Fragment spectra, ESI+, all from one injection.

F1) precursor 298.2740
strong (>30%): 55.0551 [C4H7+] 57.0707 [C4H9+] 67.0550 [C5H7+] 69.0706 [C5H9+] 71.0863 [C5H11+] 81.0705 [C6H9+] 83.0862 [C6H11+] 95.0861 [C7H11+] 97.1017 [C7H13+] 109.1015 [C8H13+ loss of C10H23NO2] 111.1171 [C8H15+ loss of C10H21NO2] 123.1171 [C9H15+ loss of C9H21NO2] 149.0961 [C10H13O+ loss of C8H23NO] 245.2262 [C18H29+ loss of 2 H2O + NH3] 263.2368 [C18H31O+ loss of H2O + NH3] 280.2635 [C18H34NO+ loss of H2O]
medium (5-30%): 79.0549 [C6H7+] 85.1018 [C6H13+] 93.0704 [C7H9+] 105.0703 [C8H9+ loss of C10H27NO2] 107.0860 [C8H11+ loss of C10H25NO2] 119.0859 [C9H11+ loss of C9H25NO2] 121.1014 [C9H13+ loss of C9H23NO2] 133.1013 [C10H13+ loss of C8H23NO2] 135.1169 [C10H15+ loss of C8H21NO2] 137.0962 [C9H13O+ loss of C9H23NO] 137.1325 [C10H17+ loss of C8H19NO2] 141.1275 [C9H17O+ loss of C9H19NO] 147.1170 [C11H15+ loss of C7H21NO2] 155.1432 [C10H19O+ loss of C8H17NO] 161.1328 [C12H17+ loss of C6H19NO2] 165.1275 175.1483 281.2499 281.2662 298.2742 [C18H36NO2+ precursor]
The ion is C18H36NO2+. Observed at 4.6 min.

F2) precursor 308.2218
strong (>30%): 109.1015 [C8H13+ loss of C10H17NO3] 127.1119 [C8H15O+ loss of C10H15NO2] 134.0965 [C9H12N+ loss of C9H18O3] 209.1537 [C13H21O2+ loss of C5H9NO] 227.1643 [C13H23O3+ loss of C5H7N]
medium (5-30%): 71.0498 [C4H7O+] 85.0654 [C5H9O+] 93.0704 [C7H9+] 95.0862 [C7H11+] 99.0444 [C5H7O2+] 99.0809 [C6H11O+] 108.0812 [C7H10N+] 110.1050 111.0804 [C7H11O+ loss of C11H19NO2] 119.0858 [C9H11+ loss of C9H19NO3] 121.1014 [C9H13+ loss of C9H17NO3] 123.0807 [C8H11O+ loss of C10H19NO2] 123.1171 [C9H15+ loss of C9H15NO3] 125.0963 [C8H13O+ loss of C10H17NO2] 128.1153 133.1014 [C10H13+ loss of C8H17NO3] 135.0998 137.0961 [C9H13O+ loss of C9H17NO2] 147.1167 [C11H15+ loss of C7H15NO3] 149.1326 [C11H17+ loss of C7H13NO3] 151.1119 [C10H15O+ loss of C8H15NO2] 153.0909 [C9H13O2+ loss of C9H17NO] 173.1327 [C13H17+ loss of C5H13NO3] 191.1431 [C13H19O+ loss of C5H11NO2] 230.1902 [C16H24N+ loss of C2H6O3] 272.2019 [C18H26NO+ loss of 2 H2O] 290.2114 [C18H28NO2+ loss of H2O] 291.1964 [C18H27O3+ loss of NH3] 291.2148 293.2112 308.2212 [C18H30NO3+ precursor]
The ion is C18H30NO3+. Observed at 4.6 min.

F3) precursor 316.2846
strong (>30%): 57.0707 [C4H9+] 67.0550 [C5H7+] 69.0706 [C5H9+] 71.0862 [C5H11+] 81.0705 [C6H9+] 83.0862 [C6H11+] 95.0861 [C7H11+] 97.1017 [C7H13+] 109.1016 [C8H13+] 123.1171 [C9H15+ loss of C9H23NO3] 245.2265 [C18H29+ loss of H9NO3] 263.2370 [C18H31O+ loss of 2 H2O + NH3]
medium (5-30%): 55.0550 [C4H7+] 85.1018 [C6H13+] 93.0704 [C7H9+] 105.0703 [C8H9+] 107.0859 [C8H11+] 111.1172 [C8H15+] 119.0858 [C9H11+ loss of C9H27NO3] 121.1015 [C9H13+ loss of C9H25NO3] 133.1013 [C10H13+ loss of C8H25NO3] 137.0961 [C9H13O+ loss of C9H25NO2] 137.1326 [C10H17+ loss of C8H21NO3] 141.1275 [C9H17O+ loss of C9H21NO2] 147.1169 [C11H15+ loss of C7H23NO3] 151.1116 [C10H15O+ loss of C8H23NO2] 155.1431 [C10H19O+ loss of C8H19NO2] 161.1325 [C12H17+ loss of C6H21NO3] 163.1481 [C12H19+ loss of C6H19NO3] 165.1274 [C11H17O+ loss of C7H21NO2] 175.1482 179.1429 280.2630 281.2477 [C18H33O2+ loss of H2O + NH3] 298.2740 [C18H36NO2+ loss of H2O] 299.2581 [C18H35O3+ loss of NH3]
The ion is C18H38NO3+. Observed at 4.7 min.

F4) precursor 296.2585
strong (>30%): 57.0707 [C4H9+] 67.0550 [C5H7+] 69.0706 [C5H9+] 71.0863 [C5H11+] 81.0705 [C6H9+] 83.0862 [C6H11+] 93.0705 [C7H9+] 95.0861 [C7H11+] 107.0860 [C8H11+ loss of C10H23NO2] 109.1015 [C8H13+ loss of C10H21NO2] 121.1014 [C9H13+ loss of C9H21NO2] 123.1171 [C9H15+ loss of C9H19NO2] 135.1171 [C10H15+ loss of C8H19NO2] 147.1169 [C11H15+ loss of C7H19NO2] 279.2321 [C18H31O2+ loss of NH3]
medium (5-30%): 55.0551 [C4H7+] 79.0548 [C6H7+] 85.1018 [C6H13+] 91.0548 [C7H7+] 97.1018 [C7H13+ loss of C11H21NO2] 99.0810 [C6H11O+ loss of C12H23NO] 111.1171 [C8H15+ loss of C10H19NO2] 125.0963 [C8H13O+ loss of C10H21NO] 127.1120 [C8H15O+ loss of C10H19NO] 133.1014 [C10H13+ loss of C8H21NO2] 137.1325 [C10H17+ loss of C8H17NO2] 145.1014 [C11H13+ loss of C7H21NO2] 149.1325 [C11H17+ loss of C7H17NO2] 153.1276 [C10H17O+ loss of C8H17NO] 163.1119 163.1484 [C12H19+ loss of C6H15NO2] 165.1277 [C11H17O+ loss of C7H17NO] 233.2264 [C17H29+ loss of CH5NO2] 261.2219 [C18H29O+ loss of H2O + NH3] 280.2351 296.2578 [C18H34NO2+ precursor]
The ion is C18H34NO2+. Observed at 4.7 min.

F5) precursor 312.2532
strong (>30%): 81.0705 [C6H9+] 95.0860 [C7H11+] 165.1274 [C11H17O+ loss of C7H17NO2] 277.2162 [C18H29O2+ loss of H2O + NH3] 294.2427 [C18H32NO2+ loss of H2O] 295.2270 [C18H31O3+ loss of NH3]
medium (5-30%): 57.0707 [C4H9+] 67.0550 [C5H7+] 69.0706 [C5H9+] 71.0862 [C5H11+] 83.0861 [C6H11+] 85.1018 [C6H13+] 93.0704 [C7H9+] 99.0809 [C6H11O+] 105.0702 [C8H9+] 107.0859 [C8H11+] 109.1016 [C8H13+] 113.0964 [C7H13O+ loss of C11H21NO2] 121.1014 [C9H13+ loss of C9H21NO3] 123.0805 [C8H11O+ loss of C10H23NO2] 123.1170 [C9H15+ loss of C9H19NO3] 133.1013 [C10H13+ loss of C8H21NO3] 135.1170 [C10H15+ loss of C8H19NO3] 137.0962 [C9H13O+ loss of C9H21NO2] 141.0910 [C8H13O2+ loss of C10H21NO] 141.1275 [C9H17O+ loss of C9H17NO2] 147.1169 [C11H15+ loss of C7H19NO3] 149.0962 [C10H13O+ loss of C8H21NO2] 158.1177 [C8H16NO2+ loss of C10H18O] 159.1017 [C8H15O3+ loss of C10H19N] 251.2005 [C16H27O2+ loss of C2H7NO] 268.2270 [C16H30NO2+ loss of C2H4O] 278.2195 279.2320 296.2305 296.2587
The ion is C18H34NO3+. Observed at 4.7 min.

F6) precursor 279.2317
strong (>30%): 67.0549 [C5H7+] 80.9484 81.0705 [C6H9+ loss of C12H22O2] 82.9455 95.0861 [C7H11+ loss of C11H20O2] 109.1015 [C8H13+ loss of C10H18O2] 123.1169 [C9H15+ loss of C9H16O2] 149.0234 164.9302 219.0572 279.2318 [C18H31O2+ precursor]
medium (5-30%): 51.0713 57.0706 [C4H9+] 62.0023 69.0705 [C5H9+] 71.0862 [C5H11+] 83.0861 [C6H11+ loss of C12H20O2] 90.9773 91.0549 [C7H7+ loss of C11H24O2] 93.0703 [C7H9+ loss of C11H22O2] 105.0338 [C7H5O+ loss of C11H26O] 107.0859 [C8H11+ loss of C10H20O2] 119.0859 [C9H11+ loss of C9H20O2] 121.1015 [C9H13+ loss of C9H18O2] 123.0808 [C8H11O+ loss of C10H20O] 124.0872 135.0806 [C9H11O+ loss of C9H20O] 135.1598 137.0961 [C9H13O+ loss of C9H18O] 137.1324 [C10H17+ loss of C8H14O2] 138.0914 147.1167 [C11H15+ loss of C7H16O2] 216.9503 220.0605 235.1322 261.2217 [C18H29O+ loss of H2O]
The ion is C18H31O2+. Observed at 4.7 min.

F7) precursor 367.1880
strong (>30%): 180.9897 [C4H6O6P+ loss of C12H26O]
medium (5-30%): 152.9948 [C3H6O5P+] 162.9792 [C4H4O5P+] 237.0521 [C8H14O6P+ loss of C8H18O] 255.0629 [C8H16O7P+ loss of C8H16]
weak (<5%): 57.0707 134.9842 [C3H4O4P+] 181.9934 199.0004
C16H32O7P+; most likely C16H31O7P as [M+H]+. No structure assigned. Likely class: Organic phosphonic acids and derivatives. Observed at 4.8 min.
Ranked candidates for C16H31O7P [M+H]+: CCCCOC(=O)CC(C(=O)O)P(=O)(OCCCC)OCCCC (in silico), p=0.07; CCCCOC(=O)CC(C(=O)OCCCC)P(=O)(OCC)OCC (in silico), p=0.05; other, p=0.88

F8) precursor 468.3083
strong (>30%): 104.1074 [C5H14NO+] 184.0734 [C5H15NO4P+]
medium (5-30%): 52.0705 60.0816 [C3H10N+] 75.9229 77.8852 86.0970 [C5H12N+] 89.0602 [C4H9O2+] 91.8867 99.0446 [C5H7O2+] 117.1573 133.0859 [C6H13O3+] 182.2141 312.3151 468.3093 [C22H47NO7P+ precursor]
Fragments are those of a lysophosphatidylcholine. Mass fits LPC 14:0, C22H46NO7P, as [M+H]+. Observed at 4.8 min.

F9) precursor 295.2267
strong (>30%): 55.0550 [C4H7+] 57.0707 [C4H9+] 67.0549 [C5H7+] 69.0706 [C5H9+] 71.0862 [C5H11+] 79.0549 [C6H7+] 81.0705 [C6H9+] 83.0861 [C6H11+] 90.9771 93.0704 [C7H9+] 95.0860 [C7H11+] 107.0859 [C8H11+ loss of C10H20O3] 109.1015 [C8H13+ loss of C10H18O3] 119.0859 [C9H11+ loss of C9H20O3] 121.1014 [C9H13+ loss of C9H18O3] 135.1169 [C10H15+ loss of C8H16O3] 147.1169 [C11H15+ loss of C7H16O3] 277.2161 [C18H29O2+ loss of H2O] 295.2272 [C18H31O3+ precursor]
medium (5-30%): 80.9484 83.0497 [C5H7O+] 91.0548 [C7H7+] 97.0652 [C6H9O+ loss of C12H22O2] 97.1016 [C7H13+ loss of C11H18O3] 99.0809 [C6H11O+ loss of C12H20O2] 105.0704 [C8H9+ loss of C10H22O3] 111.0806 [C7H11O+ loss of C11H20O2] 123.1169 [C9H15+ loss of C9H16O3] 125.0963 [C8H13O+ loss of C10H18O2] 131.0857 [C10H11+ loss of C8H20O3] 133.1013 [C10H13+ loss of C8H18O3] 139.1117 [C9H15O+ loss of C9H16O2] 149.1326 [C11H17+ loss of C7H14O3] 158.9641 161.1325 [C12H17+ loss of C6H14O3] 279.2318
The ion is C18H31O3+. Observed at 4.8 min.

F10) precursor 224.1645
strong (>30%): 136.0757 [C8H10NO+ loss of C5H12O] 206.1540 [C13H20NO+ loss of H2O] 224.1645 [C13H22NO2+ precursor]
medium (5-30%): 87.0446 [C4H7O2+ loss of C9H15N] 113.9640 125.0712 131.9742 138.1277 [C9H16N+ loss of C4H6O2] 141.9586 155.9747 159.9692 177.9563 200.9724 207.1575
weak (<5%): 68.0502 [C4H6N+ loss of C9H16O2] 72.9378 84.9602 91.0548 [C7H7+ loss of C6H15NO2] 93.0704 [C7H9+ loss of C6H13NO2] 114.9484 114.9565 115.9644 124.0871 137.0790 137.9641 139.1311 143.9587 143.9968 156.9827 159.9460 161.9690 162.0074 165.0547 174.9930 182.9621 184.2059
C13H22NO2+; most likely C13H21NO2 as [M+H]+. No structure assigned. Observed at 4.8 min.

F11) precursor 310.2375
strong (>30%): 81.0705 [C6H9+] 85.1018 [C6H13+] 113.0963 [C7H13O+ loss of C11H19NO2] 163.1117 [C11H15O+ loss of C7H17NO2] 247.2056 [C17H27O+ loss of CH5NO2] 275.2004 293.2110 [C18H29O3+ loss of NH3]
medium (5-30%): 55.0186 [C3H3O+] 55.0550 [C4H7+] 57.0707 [C4H9+] 67.0549 [C5H7+] 69.0706 [C5H9+] 79.0548 [C6H7+] 93.0704 [C7H9+] 95.0496 [C6H7O+] 95.0860 [C7H11+] 105.0702 [C8H9+] 107.0857 [C8H11+] 109.1015 [C8H13+] 111.0443 [C6H7O2+ loss of C12H25NO] 119.0857 [C9H11+ loss of C9H21NO3] 121.1014 [C9H13+ loss of C9H19NO3] 125.0962 [C8H13O+ loss of C10H19NO2] 131.0857 [C10H11+ loss of C8H21NO3] 133.1013 [C10H13+ loss of C8H19NO3] 135.1169 [C10H15+ loss of C8H17NO3] 145.1013 [C11H13+ loss of C7H19NO3] 149.0963 [C10H13O+ loss of C8H19NO2] 165.1275 [C11H17O+ loss of C7H15NO2] 169.1224 [C10H17O2+ loss of C8H15NO] 223.1328 [C13H19O3+ loss of C5H13N] 248.2086 257.1901 [C18H25O+ loss of 2 H2O + NH3] 276.2040 292.2267 294.2144
The ion is C18H32NO3+. Observed at 4.9 min.

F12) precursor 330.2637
strong (>30%): 67.0549 [C5H7+] 69.0706 [C5H9+] 71.0862 [C5H11+] 79.0548 [C6H7+] 81.0705 [C6H9+] 83.0861 [C6H11+] 93.0704 [C7H9+] 95.0860 [C7H11+] 107.0859 [C8H11+] 109.1016 [C8H13+] 121.1015 [C9H13+] 133.1013 [C10H13+ loss of C8H23NO4] 135.1169 [C10H15+ loss of C8H21NO4] 139.1118 [C9H15O+ loss of C9H21NO3] 147.1168 [C11H15+ loss of C7H21NO4] 149.1325 [C11H17+ loss of C7H19NO4] 195.1379 277.2161 [C18H29O2+ loss of 2 H2O + NH3] 295.2263
medium (5-30%): 55.0550 [C4H7+] 57.0707 [C4H9+] 83.0498 [C5H7O+] 91.0547 [C7H7+] 97.0653 [C6H9O+] 97.1015 [C7H13+] 99.0808 [C6H11O+] 105.0703 [C8H9+] 119.0858 [C9H11+] 123.1169 [C9H15+] 125.0963 [C8H13O+] 149.0599 [C9H9O2+ loss of C9H27NO2] 151.1118 [C10H15O+ loss of C8H21NO3] 159.1169 [C12H15+ loss of C6H21NO4] 161.1324 [C12H17+ loss of C6H19NO4] 177.1274 [C12H17O+ loss of C6H19NO3] 279.2313
C18H36NO4+; most likely C18H32O4 as [M+NH4]+. No structure assigned. Observed at 4.9 min.

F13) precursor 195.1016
strong (>30%): 95.0496 [C6H7O+ loss of C5H8O2] 113.9640 149.0599 [C9H9O2+ loss of C2H6O] 149.9614 167.0703 [C9H11O3+ loss of C2H4]
medium (5-30%): 51.9408 67.0550 [C5H7+ loss of C6H8O3] 69.0706 [C5H9+ loss of C6H6O3] 72.9378 81.0705 [C6H9+ loss of C5H6O3] 83.9303 85.9460 89.0603 91.0548 [C7H7+ loss of C4H8O3] 93.0704 [C7H9+ loss of C4H6O3] 95.0860 [C7H11+ loss of C4H4O3] 96.0531 97.0652 [C6H9O+ loss of C5H6O2] 102.9485 107.0858 [C8H11+ loss of C3H4O3] 109.9590 119.9511 121.0286 [C7H5O2+ loss of C4H10O] 123.0808 [C8H11O+ loss of C3H4O2] 125.9644 126.9723 131.9511 131.9743 133.1013 [C10H13+ loss of CH2O3] 135.0441 [C8H7O2+ loss of C3H8O] 135.1168 153.1387 155.9747 167.9720 168.0737 172.9775
C11H15O3+; most likely C11H14O3 as [M+H]+. No structure assigned. Observed at 4.9 min.
Ranked candidates for C11H14O3 [M+H]+: Ethyl 4-ethoxybenzoate, CCOC(=O)c1ccc(OCC)cc1, p=0.41; other, p=0.59

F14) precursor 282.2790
strong (>30%): 69.0706 [C5H9+] 83.0861 [C6H11+ loss of C12H25NO] 240.2682 282.2788 [C18H36NO+ precursor]
medium (5-30%): 55.0550 [C4H7+] 57.0707 [C4H9+] 60.0452 [C2H6NO+] 71.0863 [C5H11+] 80.9486 81.0704 [C6H9+] 85.1018 [C6H13+ loss of C12H23NO] 95.0860 [C7H11+ loss of C11H25NO] 97.1017 [C7H13+ loss of C11H23NO] 109.1018 [C8H13+ loss of C10H23NO] 111.1171 [C8H15+ loss of C10H21NO] 241.2722 270.2465
weak (<5%): 50.9844 86.0395
The ion is C18H36NO+. Observed at 4.9 min.
Ranked candidates: N-[(E)-hexadec-2-enyl]acetamide, CCCCCCCCCCCCCC=CCNC(C)=O as [M+H]+, p=0.26; N-[(2S,3R)-3-hydroxyhexadecan-2-yl]acetamide, CCCCCCCCCCCCCC(O)C(C)NC(C)=O as [M+H-H2O]+, p=0.08; other, p=0.66

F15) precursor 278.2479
strong (>30%): 67.0550 [C5H7+] 80.9485 81.0705 [C6H9+ loss of C12H23NO] 93.0703 [C7H9+ loss of C11H23NO] 95.0860 [C7H11+ loss of C11H21NO] 107.0860 [C8H11+ loss of C10H21NO] 109.1015 [C8H13+ loss of C10H19NO] 121.1013 [C9H13+ loss of C9H19NO] 123.1170 [C9H15+ loss of C9H17NO] 135.1169 [C10H15+ loss of C8H17NO] 149.0234 164.9302 219.0569 261.2213 [C18H29O+ loss of NH3]
medium (5-30%): 57.0707 [C4H9+] 69.0706 [C5H9+] 71.0863 [C5H11+] 79.0548 [C6H7+ loss of C12H25NO] 83.0862 [C6H11+ loss of C12H21NO] 85.0653 [C5H9O+ loss of C13H23N] 90.9771 100.0762 [C5H10NO+ loss of C13H22] 105.0703 [C8H9+ loss of C10H23NO] 131.0857 [C10H11+ loss of C8H21NO] 133.1013 [C10H13+ loss of C8H19NO] 137.1325 [C10H17+ loss of C8H15NO] 147.1168 [C11H15+ loss of C7H17NO] 149.0962 [C10H13O+ loss of C8H19N] 149.1323 [C11H17+ loss of C7H15NO] 151.1116 [C10H15O+ loss of C8H17N] 159.1164 161.1323 [C12H17+ loss of C6H15NO] 163.1485 [C12H19+ loss of C6H13NO] 177.1637 [C13H21+ loss of C5H11NO] 243.2109 [C18H27+ loss of H2O + NH3] 278.2478 [C18H32NO+ precursor]
The ion is C18H32NO+. Observed at 4.9 min.

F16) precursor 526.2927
strong (>30%): 67.0550 [C5H7+] 79.0549 [C6H7+] 93.0704 [C7H9+] 385.2737 386.2770
medium (5-30%): 55.0550 [C4H7+] 57.0343 [C3H5O+] 69.0705 [C5H9+] 81.0705 [C6H9+] 91.0548 [C7H7+] 95.0860 [C7H11+] 105.0703 [C8H9+] 107.0859 [C8H11+] 109.1015 [C8H13+] 117.0701 [C9H9+] 119.0858 [C9H11+] 121.1015 [C9H13+] 129.0700 [C10H9+] 131.0856 [C10H11+] 133.1013 [C10H13+] 145.1011 [C11H13+] 147.1167 [C11H15+] 159.1167 [C12H15+]
weak (<5%): 80.0583 92.0583 94.0739 95.0498 135.1171 143.0856 [C11H11+] 147.0808 157.1016 [C12H13+] 161.1330 169.1014 171.1174 173.1327 387.2809
LPE 22:6, C27H44NO7P, [M+H]+; lysophosphatidylethanolamine by its class-specific fragments. The chain is known only by its carbons and double bonds. Observed at 5.0 min.

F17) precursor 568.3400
strong (>30%): 184.0733 [C5H15NO4P+]
medium (5-30%): 67.0549 [C5H7+] 79.0548 [C6H7+] 81.0705 [C6H9+] 86.0970 [C5H12N+] 88.0398 [C3H6NO2+] 91.0547 [C7H7+] 93.0704 [C7H9+] 98.9846 [H4O4P+] 105.0702 [C8H9+] 106.0502 [C3H8NO3+] 125.0000 [C2H6O4P+] 131.0857 [C10H11+] 385.2736 [C18H42O6P+ loss of C12H9NO]
weak (<5%): 60.0452 60.0816 95.0860 104.1074 107.0858 117.0702 [C9H9+] 119.0858 [C9H11+] 121.1014 129.0700 133.1012 143.0856 145.1013 [C11H13+] 147.1167 155.0104 159.1167 167.9798 169.1012 171.1167 173.0209 173.1325 185.0766
Lipid: LPC 22:6 (C30H50NO7P, [M+H]+). Observed at 5.1 min.

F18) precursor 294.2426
strong (>30%): 67.0549 [C5H7+] 79.0549 [C6H7+] 81.0705 [C6H9+] 83.0861 [C6H11+] 90.9772 93.0704 [C7H9+] 95.0860 [C7H11+ loss of C11H21NO2] 97.1016 [C7H13+ loss of C11H19NO2] 107.0859 [C8H11+ loss of C10H21NO2] 109.1015 [C8H13+ loss of C10H19NO2] 135.1169 [C10H15+ loss of C8H17NO2] 170.1175 [C9H16NO2+ loss of C9H16] 277.2161 [C18H29O2+ loss of NH3]
medium (5-30%): 55.0550 [C4H7+] 57.0707 [C4H9+] 69.0706 [C5H9+] 80.9485 91.0547 [C7H7+] 95.0496 [C6H7O+ loss of C12H25NO] 105.0703 [C8H9+ loss of C10H23NO2] 119.0859 [C9H11+ loss of C9H21NO2] 121.1014 [C9H13+ loss of C9H19NO2] 123.1168 [C9H15+ loss of C9H17NO2] 125.0964 [C8H13O+ loss of C10H19NO] 133.1013 [C10H13+ loss of C8H19NO2] 135.0805 [C9H11O+ loss of C9H21NO] 142.1228 [C8H16NO+ loss of C10H16O] 147.1171 [C11H15+ loss of C7H17NO2] 149.1325 [C11H17+ loss of C7H15NO2] 151.1118 [C10H15O+ loss of C8H17NO] 158.9641 161.1324 [C12H17+ loss of C6H15NO2] 241.1951 [C18H25+ loss of 2 H2O + NH3] 259.2058 [C18H27O+ loss of H2O + NH3] 278.2193 279.2324
The ion is C18H32NO2+. Observed at 5.1 min.

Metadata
Source: Homo sapiens
Mass spectrometer: Q Exactive
Study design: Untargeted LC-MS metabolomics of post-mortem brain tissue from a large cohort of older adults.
Run details: material: brain tissue
Dataset: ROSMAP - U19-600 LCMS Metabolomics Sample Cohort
Keywords: brain
